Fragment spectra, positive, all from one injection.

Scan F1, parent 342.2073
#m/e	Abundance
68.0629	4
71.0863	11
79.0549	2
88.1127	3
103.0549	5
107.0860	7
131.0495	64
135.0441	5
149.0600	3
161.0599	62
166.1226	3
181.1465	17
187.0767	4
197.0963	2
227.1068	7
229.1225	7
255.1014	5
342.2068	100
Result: Composition C21H28NO3+; not identified further. Likely class: Benzodioxoles. Elutes at 29.4 min.
Peaks:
  342.2068 precursor
  255.1014 C16H15O3+ loss of C5H13N
  229.1225 C15H17O2+ loss of C6H11NO
  227.1068 C15H15O2+ loss of C6H13NO
  166.1226 C10H16NO+ loss of C11H12O2
  161.0599 C10H9O2+ loss of C11H19NO
  149.0600 C9H9O2+ loss of C12H19NO
  135.0441 C8H7O2+
  131.0495 C9H7O+
  107.0860 C8H11+
  103.0549 C8H7+
  71.0863 C5H11+

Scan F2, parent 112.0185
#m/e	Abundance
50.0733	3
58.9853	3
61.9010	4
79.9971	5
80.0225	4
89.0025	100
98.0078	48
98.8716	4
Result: No annotation. Elutes at 29.4 min.

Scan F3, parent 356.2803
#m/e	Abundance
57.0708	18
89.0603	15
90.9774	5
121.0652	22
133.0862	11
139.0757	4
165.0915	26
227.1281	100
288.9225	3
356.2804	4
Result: Composition C20H38NO4+; not identified further. Likely class: Benzene and substituted derivatives. Elutes at 29.4 min.
Peaks:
  356.2804 precursor
  227.1281 C12H19O4+ loss of C8H19N
  165.0915 C10H13O2+ loss of C10H25NO2
  121.0652 C8H9O+
  57.0708 C4H9+

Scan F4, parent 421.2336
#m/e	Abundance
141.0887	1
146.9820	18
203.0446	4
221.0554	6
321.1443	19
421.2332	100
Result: Ion C18H39NaO7P+, likely [M+Na]+ of C18H39O7P; structure open. Likely class: Organic phosphoric acids and derivatives. Elutes at 29.7 min.
Chance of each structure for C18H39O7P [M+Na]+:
  Tri(butoxyethyl)phosphate, CCCCOCCOP(=O)(OCCOCCCC)OCCOCCCC (0.17)
  not listed (0.83)
Peaks:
  421.2332 precursor
  321.1443 C12H27NaO6P+ loss of C6H12O
  221.0554 C6H15NaO5P+
  203.0446 C6H13NaO4P+
  146.9820 C2H5NaO4P+
  141.0887 C6H14NaO2+

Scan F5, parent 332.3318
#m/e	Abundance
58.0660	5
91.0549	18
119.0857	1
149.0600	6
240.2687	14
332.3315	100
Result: [M]+ of C23H42N: Benzyl-dimethyl-tetradecylammonium, CCCCCCCCCCCCCC[N+](C)(C)Cc1ccccc1, or an isomer much like it. Likely class: Benzene and substituted derivatives. Elutes at 29.7 min.
Chance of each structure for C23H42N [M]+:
  Benzyl-dimethyl-tetradecylammonium, CCCCCCCCCCCCCC[N+](C)(C)Cc1ccccc1 (0.95)
  not listed (0.05)
Peaks:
  332.3315 precursor
  240.2687 C16H34N+ loss of C7H8
  119.0857 C9H11+
  91.0549 C7H7+
  58.0660 C3H8N+

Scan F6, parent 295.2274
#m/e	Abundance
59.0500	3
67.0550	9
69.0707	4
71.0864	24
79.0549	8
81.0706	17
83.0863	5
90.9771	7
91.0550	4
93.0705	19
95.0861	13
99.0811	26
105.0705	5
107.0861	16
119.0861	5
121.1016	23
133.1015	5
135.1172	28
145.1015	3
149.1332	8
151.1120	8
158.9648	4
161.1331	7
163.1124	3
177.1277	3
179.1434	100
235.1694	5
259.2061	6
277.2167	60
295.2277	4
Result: Ion C18H31O3+, likely [M+H]+ of C18H30O3; structure open. Elutes at 29.8 min.
Peaks:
  295.2277 precursor
  277.2167 C18H29O2+ loss of H2O
  259.2061 C18H27O+ loss of 2 H2O
  235.1694 C15H23O2+ loss of C3H8O
  179.1434 C12H19O+ loss of C6H12O2
  161.1331 C12H17+ loss of C6H14O3
  151.1120 C10H15O+ loss of C8H16O2
  149.1332 C11H17+ loss of C7H14O3
  135.1172 C10H15+ loss of C8H16O3
  133.1015 C10H13+ loss of C8H18O3
  121.1016 C9H13+ loss of C9H18O3
  119.0861 C9H11+ loss of C9H20O3
  107.0861 C8H11+ loss of C10H20O3
  105.0705 C8H9+ loss of C10H22O3
  99.0811 C6H11O+ loss of C12H20O2
  95.0861 C7H11+
  93.0705 C7H9+
  83.0863 C6H11+
  81.0706 C6H9+
  79.0549 C6H7+
  71.0864 C5H11+
  67.0550 C5H7+

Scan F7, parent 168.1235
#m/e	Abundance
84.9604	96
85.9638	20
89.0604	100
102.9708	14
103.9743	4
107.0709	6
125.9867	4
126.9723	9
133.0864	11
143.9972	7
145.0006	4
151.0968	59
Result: Ion C6H18NO4+, likely [M+NH4]+ of C6H14O4; structure open. Likely class: Organooxygen compounds. Elutes at 29.9 min.
Chance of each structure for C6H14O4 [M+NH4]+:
  Triethylene glycol, OCCOCCOCCO (0.53)
  not listed (0.47)
Peaks:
  151.0968 C6H15O4+ loss of NH3
  133.0864 C6H13O3+ loss of H2O + NH3
  107.0709 C4H11O3+ loss of C2H7NO
  89.0604 C4H9O2+ loss of C2H9NO2

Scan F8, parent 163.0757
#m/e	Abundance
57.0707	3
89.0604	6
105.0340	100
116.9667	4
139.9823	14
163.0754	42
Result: Composition C10H11O2+; not identified further. Elutes at 30.0 min.
Chance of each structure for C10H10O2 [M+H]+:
  Allyl benzoate, C=CCOC(=O)c1ccccc1 (0.48)
  Benzoylacetone, CC(=O)CC(=O)c1ccccc1 (0.17)
  not listed (0.35)
Peaks:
  163.0754 precursor
  105.0340 C7H5O+ loss of C3H6O

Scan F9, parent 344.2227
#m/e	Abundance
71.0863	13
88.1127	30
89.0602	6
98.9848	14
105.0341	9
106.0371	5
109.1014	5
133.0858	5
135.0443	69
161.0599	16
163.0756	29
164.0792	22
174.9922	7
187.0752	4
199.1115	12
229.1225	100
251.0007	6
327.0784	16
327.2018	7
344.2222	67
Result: Ion C21H30NO3+, likely [M+H]+ of C21H29NO3; structure open. Likely class: Benzodioxoles. Elutes at 30.2 min.
Chance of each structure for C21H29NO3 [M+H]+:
  CCC(C)CNC(=O)C=CCCCCC=Cc1ccc2c(c1)OCO2 (0.44)
  9-(1,3-benzodioxol-5-yl)-N-pentylnona-2,8-dienamide, CCCCCNC(=O)C=CCCCCC=Cc1ccc2c(c1)OCO2 (0.05)
  CC(C)CCNC(=O)C=CCCCCC=Cc1ccc2c(c1)OCO2 (in silico) (0.05)
  not listed (0.46)
Peaks:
  344.2222 precursor
  229.1225 C15H17O2+ loss of C6H13NO
  199.1115 C14H15O+ loss of C7H15NO2
  187.0752 C12H11O2+ loss of C9H19NO
  163.0756 C10H11O2+ loss of C11H19NO
  161.0599 C10H9O2+ loss of C11H21NO
  135.0443 C8H7O2+
  109.1014 C8H13+
  105.0341 C7H5O+
  88.1127 C5H14N+
  71.0863 C5H11+

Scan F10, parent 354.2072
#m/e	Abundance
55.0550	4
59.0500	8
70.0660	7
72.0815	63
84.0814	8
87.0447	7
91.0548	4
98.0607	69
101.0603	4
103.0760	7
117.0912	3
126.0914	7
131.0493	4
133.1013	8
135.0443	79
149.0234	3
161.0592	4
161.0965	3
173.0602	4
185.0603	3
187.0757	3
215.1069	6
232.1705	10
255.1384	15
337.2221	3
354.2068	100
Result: Composition C22H28NO3+; not identified further. Likely class: Benzodioxoles. Elutes at 30.5 min.
Peaks:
  354.2068 precursor
  255.1384 C17H19O2+ loss of C5H9NO
  232.1705 C15H22NO+ loss of C7H6O2
  215.1069 C14H15O2+ loss of C8H13NO
  173.0602 C11H9O2+ loss of C11H19NO
  161.0592 C10H9O2+ loss of C12H19NO
  149.0234 C8H5O3+
  135.0443 C8H7O2+
  133.1013 C10H13+
  131.0493 C9H7O+
  126.0914 C7H12NO+
  103.0760 C5H11O2+
  101.0603 C5H9O2+
  98.0607 C5H8NO+
  91.0548 C7H7+
  87.0447 C4H7O2+
  84.0814 C5H10N+
  72.0815 C4H10N+
  70.0660 C4H8N+
  59.0500 C3H7O+
  55.0550 C4H7+

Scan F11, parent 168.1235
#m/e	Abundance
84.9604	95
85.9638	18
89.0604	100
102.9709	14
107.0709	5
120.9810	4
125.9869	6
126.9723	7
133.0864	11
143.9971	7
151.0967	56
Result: Ion C6H18NO4+, likely [M+NH4]+ of C6H14O4; structure open. Likely class: Organooxygen compounds. Elutes at 30.5 min.
Chance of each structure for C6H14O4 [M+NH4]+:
  Triethylene glycol, OCCOCCOCCO (0.53)
  not listed (0.47)
Peaks:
  151.0967 C6H15O4+ loss of NH3
  133.0864 C6H13O3+ loss of H2O + NH3
  107.0709 C4H11O3+ loss of C2H7NO
  89.0604 C4H9O2+ loss of C2H9NO2

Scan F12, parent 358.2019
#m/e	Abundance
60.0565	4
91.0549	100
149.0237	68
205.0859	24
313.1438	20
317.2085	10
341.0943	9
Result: Ion C21H28NO4+, likely [M+NH4]+ of C21H24O4; structure open. Likely class: Benzene and substituted derivatives. Elutes at 30.7 min.
Chance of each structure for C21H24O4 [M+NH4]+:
  1-O-butyl 2-O-(1-phenylpropyl) benzene-1,2-dicarboxylate, CCCCOC(=O)c1ccccc1C(=O)OC(CC)c1ccccc1 (0.11)
  1-O-butyl 2-O-(3-phenylpropyl) benzene-1,2-dicarboxylate, CCCCOC(=O)c1ccccc1C(=O)OCCCc1ccccc1 (0.06)
  1-O-butyl 3-O-(3-phenylpropyl) benzene-1,3-dicarboxylate, CCCCOC(=O)c1cccc(C(=O)OCCCc2ccccc2)c1 (0.03)
  not listed (0.80)
Peaks:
  313.1438 C19H21O4+ loss of C2H7N
  205.0859 C12H13O3+ loss of C9H15NO
  149.0237 C8H5O3+
  91.0549 C7H7+

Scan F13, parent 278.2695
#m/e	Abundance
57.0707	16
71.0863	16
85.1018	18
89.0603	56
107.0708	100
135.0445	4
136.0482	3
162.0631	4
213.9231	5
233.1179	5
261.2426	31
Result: Ion C15H36NO3+, likely [M+NH4]+ of C15H32O3; structure open. Likely class: Organooxygen compounds. Elutes at 30.8 min.
Chance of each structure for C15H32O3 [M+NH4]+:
  2-(2-undecoxyethoxy)ethanol, CCCCCCCCCCCOCCOCCO (0.40)
  2-[2-(9-methyldecoxy)ethoxy]ethanol, CC(C)CCCCCCCCOCCOCCO (0.05)
  not listed (0.55)
Peaks:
  261.2426 C15H33O3+ loss of NH3
  107.0708 C4H11O3+ loss of C11H25N
  85.1018 C6H13+ loss of C9H23NO3
  71.0863 C5H11+
  57.0707 C4H9+

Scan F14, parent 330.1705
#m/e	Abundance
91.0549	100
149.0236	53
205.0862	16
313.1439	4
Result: Composition C19H24NO4+; not identified further. Likely class: Benzene and substituted derivatives. Elutes at 30.8 min.
Peaks:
  205.0862 C12H13O3+ loss of C7H11NO
  149.0236 C8H5O3+ loss of C11H19NO
  91.0549 C7H7+

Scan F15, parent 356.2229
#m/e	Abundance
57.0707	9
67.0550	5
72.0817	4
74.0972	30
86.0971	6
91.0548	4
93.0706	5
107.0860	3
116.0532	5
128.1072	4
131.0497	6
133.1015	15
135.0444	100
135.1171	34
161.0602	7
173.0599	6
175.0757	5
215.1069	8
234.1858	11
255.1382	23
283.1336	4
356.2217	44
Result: Composition C22H30NO3+; not identified further. Likely class: Benzodioxoles. Elutes at 31.2 min.
Peaks:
  356.2217 precursor
  255.1382 C17H19O2+ loss of C5H11NO
  234.1858 C15H24NO+ loss of C7H6O2
  215.1069 C14H15O2+ loss of C8H15NO
  175.0757 C11H11O2+ loss of C11H19NO
  173.0599 C11H9O2+ loss of C11H21NO
  161.0602 C10H9O2+ loss of C12H21NO
  135.1171 C10H15+
  135.0444 C8H7O2+
  133.1015 C10H13+
  131.0497 C9H7O+
  93.0706 C7H9+
  91.0548 C7H7+
  86.0971 C5H12N+
  74.0972 C4H12N+
  72.0817 C4H10N+
  67.0550 C5H7+
  57.0707 C4H9+

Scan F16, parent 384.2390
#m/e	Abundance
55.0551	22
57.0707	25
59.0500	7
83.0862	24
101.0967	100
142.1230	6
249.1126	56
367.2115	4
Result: Composition C20H34NO6+; not identified further. Likely class: Benzene and substituted derivatives. Elutes at 31.3 min.
Peaks:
  367.2115 C20H31O6+ loss of NH3
  101.0967 C6H13O+
  83.0862 C6H11+
  59.0500 C3H7O+
  57.0707 C4H9+
  55.0551 C4H7+

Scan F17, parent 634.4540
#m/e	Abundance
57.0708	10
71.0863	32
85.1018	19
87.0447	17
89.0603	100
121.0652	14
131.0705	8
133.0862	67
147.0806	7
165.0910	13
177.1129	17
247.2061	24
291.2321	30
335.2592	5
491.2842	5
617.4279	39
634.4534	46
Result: Level 2: Nonoxynol-9 | C33H60O10 | [M+NH4]+ | CCCCCCCCCc1ccc(OCCOCCOCCOCCOCCOCCOCCOCCOCCO)cc1. (Benzenoids / Phenol ethers). Elutes at 31.6 min.
Peaks:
  634.4534 precursor
  617.4279 C33H61O10+ loss of NH3
  335.2592 C21H35O3+ (*CCOCCOCCOc1ccc(CCCCCCCCC)cc1)
  291.2321 C19H31O2+ (*CCOCCOc1ccc(CCCCCCCCC)cc1)
  247.2061 C17H27O+ (*CCOc1ccc(CCCCCCCCC)cc1)
  177.1129 C8H17O4+ (*CCOCCOCCOCCO)
  165.0910 C10H13O2+
  147.0806 C10H11O+
  133.0862 C6H13O3+ (*CCOCCOCCO)
  131.0705 C6H11O3+
  121.0652 C8H9O+
  89.0603 C4H9O2+ (*CCOCCO)
  87.0447 C4H7O2+
  85.1018 C6H13+ (*CCCCCC)
  71.0863 C5H11+ (*CCCCC)
  57.0708 C4H9+ (*CCCC)

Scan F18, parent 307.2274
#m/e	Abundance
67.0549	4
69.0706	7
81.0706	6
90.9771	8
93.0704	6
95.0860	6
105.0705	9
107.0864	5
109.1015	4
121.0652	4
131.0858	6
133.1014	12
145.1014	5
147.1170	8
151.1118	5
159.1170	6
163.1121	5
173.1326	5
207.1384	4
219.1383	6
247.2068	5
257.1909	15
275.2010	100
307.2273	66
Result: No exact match. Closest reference: FA 18:2;O3 ([M+H-2H2O]+ 293.2111), shifted by +14.0157 (+CH2). 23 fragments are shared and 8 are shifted. That gives C19H31O3+. The formula is firmer than the structure. Elutes at 31.7 min.
Peaks:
  307.2273 precursor
  275.2010 C18H27O2+ loss of CH4O
  257.1909 C18H25O+ loss of CH6O2
  247.2068 C17H27O+ loss of C2H4O2
  173.1326 C13H17+ loss of C6H14O3
  163.1121 C11H15O+ loss of C8H16O2
  159.1170 C12H15+ loss of C7H16O3
  151.1118 C10H15O+ loss of C9H16O2
  147.1170 C11H15+ loss of C8H16O3
  145.1014 C11H13+ loss of C8H18O3
  133.1014 C10H13+ loss of C9H18O3
  131.0858 C10H11+ loss of C9H20O3
  121.0652 C8H9O+ loss of C11H22O2
  109.1015 C8H13+ loss of C11H18O3
  107.0864 C8H11+
  105.0705 C8H9+
  95.0860 C7H11+
  93.0704 C7H9+
  81.0706 C6H9+
  69.0706 C5H9+
  67.0549 C5H7+

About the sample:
Species: Piper sarmentosum
MS platform: Q Exactive
Material: stem
Project: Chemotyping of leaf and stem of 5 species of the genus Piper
